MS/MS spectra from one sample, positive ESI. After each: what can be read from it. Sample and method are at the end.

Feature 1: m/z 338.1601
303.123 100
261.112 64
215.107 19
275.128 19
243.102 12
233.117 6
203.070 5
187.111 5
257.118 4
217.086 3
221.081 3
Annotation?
Fragment formulas: 303.123 C17H19O5+, 275.128 C16H19O4+, 261.112 C15H17O4+, 215.107 C14H15O2+. Composition C17H24NO6+; not identified further. Eluted at 434 s.

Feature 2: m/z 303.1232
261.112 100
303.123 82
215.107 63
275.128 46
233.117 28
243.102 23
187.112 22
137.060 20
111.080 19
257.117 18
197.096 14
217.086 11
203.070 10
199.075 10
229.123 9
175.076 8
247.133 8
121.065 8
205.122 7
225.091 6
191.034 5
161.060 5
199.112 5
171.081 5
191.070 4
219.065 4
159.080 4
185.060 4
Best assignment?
Fragment formulas: 275.128 C16H19O4+, 261.112 C15H17O4+, 233.117 C14H17O3+, 215.107 C14H15O2+. Composition C17H19O5+; not identified further. May be an in-source fragment of scan 1. Eluted at 433 s.

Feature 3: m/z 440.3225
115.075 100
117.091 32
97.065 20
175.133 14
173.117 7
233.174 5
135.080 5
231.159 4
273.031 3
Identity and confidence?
Fragments: 117.091 C6H13O2+, 115.075 C6H11O2+. Likely formula C21H42O8 ([M+NH4]+, ion C21H46NO8+). Likely class: Organooxygen compounds. Eluted at 438 s.
Chance of each structure for C21H42O8 [M+NH4]+: CC(O)COC(C)COC(C)COC(C)COC(C)COC(C)COCC1CO1 (in silico): 0.13; something else: 0.87

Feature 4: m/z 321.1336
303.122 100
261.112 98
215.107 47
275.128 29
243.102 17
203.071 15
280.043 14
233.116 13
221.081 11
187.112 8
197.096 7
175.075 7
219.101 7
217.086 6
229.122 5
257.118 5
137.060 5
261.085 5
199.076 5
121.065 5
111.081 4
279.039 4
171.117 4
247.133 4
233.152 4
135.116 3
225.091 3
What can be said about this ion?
Assigned ions: 303.122 C17H19O5+, 261.112 C15H17O4+, 215.107 C14H15O2+. Likely formula C17H20O6 ([M+H]+, ion C17H21O6+). Eluted at 434 s.
Chance of each structure for C17H20O6 [M+H]+: Oidiolactone A, COC1OC(=O)C=C2C3(C)CCCC4(C)C(=O)OC(C43)C3OC213: 0.06; Oidiolactone I, COC(=O)C=C1C2(C)CCCC3(C)C(=O)OC(C32)C2OC12C=O: 0.05; something else: 0.89

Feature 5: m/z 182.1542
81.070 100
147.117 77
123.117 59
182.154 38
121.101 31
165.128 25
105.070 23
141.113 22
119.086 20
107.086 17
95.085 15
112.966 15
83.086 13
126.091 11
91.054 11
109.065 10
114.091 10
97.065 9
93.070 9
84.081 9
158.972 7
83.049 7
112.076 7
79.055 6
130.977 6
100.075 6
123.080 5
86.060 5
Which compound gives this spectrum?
Composition C11H20NO+; not identified further. Eluted at 437 s.

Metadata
MS platform: Q Exactive
Method: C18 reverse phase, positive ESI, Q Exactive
Run type: blank
Data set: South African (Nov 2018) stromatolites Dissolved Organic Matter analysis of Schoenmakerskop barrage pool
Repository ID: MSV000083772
